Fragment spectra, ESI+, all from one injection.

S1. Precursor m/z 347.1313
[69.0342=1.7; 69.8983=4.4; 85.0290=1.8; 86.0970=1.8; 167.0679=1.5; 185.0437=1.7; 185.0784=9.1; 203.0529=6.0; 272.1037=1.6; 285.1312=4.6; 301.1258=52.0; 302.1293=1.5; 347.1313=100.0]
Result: Ion C13H24NaO9+, likely [M+Na]+ of C13H24O9; structure open. Confidence 0.97. CE 27.5.
Peak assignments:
- 347.1313 = precursor
- 301.1258 = C12H22NaO7+
- 285.1312 = C12H22NaO6+
- 203.0529 = C6H12NaO6+
- 185.0784 = C7H14NaO4+
Chance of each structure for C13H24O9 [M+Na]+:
- O=C(O)C(O)CCCCCOC1OC(CO)C(O)C(O)C1O (in silico) 0.11
- not listed 0.89

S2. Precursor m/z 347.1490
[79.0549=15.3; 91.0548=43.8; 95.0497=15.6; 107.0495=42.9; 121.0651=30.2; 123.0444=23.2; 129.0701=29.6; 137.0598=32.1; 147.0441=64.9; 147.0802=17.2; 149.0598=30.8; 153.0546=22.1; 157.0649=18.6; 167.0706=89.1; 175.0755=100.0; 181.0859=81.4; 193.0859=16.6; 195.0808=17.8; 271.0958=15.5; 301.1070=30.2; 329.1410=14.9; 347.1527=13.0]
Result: Ion formula C19H23O6+; adduct and structure open. Confidence 1.00. CE 27.5.
Peak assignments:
- 347.1527 = precursor
- 301.1070 = C17H17O5+
- 271.0958 = C16H15O4+
- 195.0808 = C14H11O+
- 193.0859 = C11H13O3+
- 181.0859 = C10H13O3+
- 175.0755 = C11H11O2+
- 167.0706 = C9H11O3+
- 157.0649 = C11H9O+
- 153.0546 = C8H9O3+
- 149.0598 = C9H9O2+
- 147.0802 = C10H11O+
- 147.0441 = C9H7O2+
- 137.0598 = C8H9O2+
- 129.0701 = C10H9+
- 123.0444 = C7H7O2+
- 121.0651 = C8H9O+
- 107.0495 = C7H7O+
- 95.0497 = C6H7O+
- 91.0548 = C7H7+
- 79.0549 = C6H7+

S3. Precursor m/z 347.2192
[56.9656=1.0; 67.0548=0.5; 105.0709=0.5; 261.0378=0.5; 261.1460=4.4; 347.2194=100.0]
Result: Ion formula C19H32NaO4+; adduct and structure open. Confidence 0.90. CE 27.5.
Peak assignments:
- 347.2194 = precursor
- 261.1460 = C14H22NaO3+
- 105.0709 = C8H9+
- 67.0548 = C5H7+
Chance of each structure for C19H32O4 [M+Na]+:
- CCC1OC(CC)C2C3CC(CC3C(=O)OCOCC(C)C)C12 0.08
- nonadecane-4,8,12,16-tetrone, CCCC(=O)CCCC(=O)CCCC(=O)CCCC(=O)CCC 0.05
- CCC1OC(CC)C2C3CC(CC3C(=O)OCOC(C)(C)C)C12 0.04
- not listed 0.83

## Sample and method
Organism listed for the study: Wisteria sinensis
Instrument: Q Exactive
Study: Reference metabolome of Wisteria sinensis, several tissues, redundant spectra removed
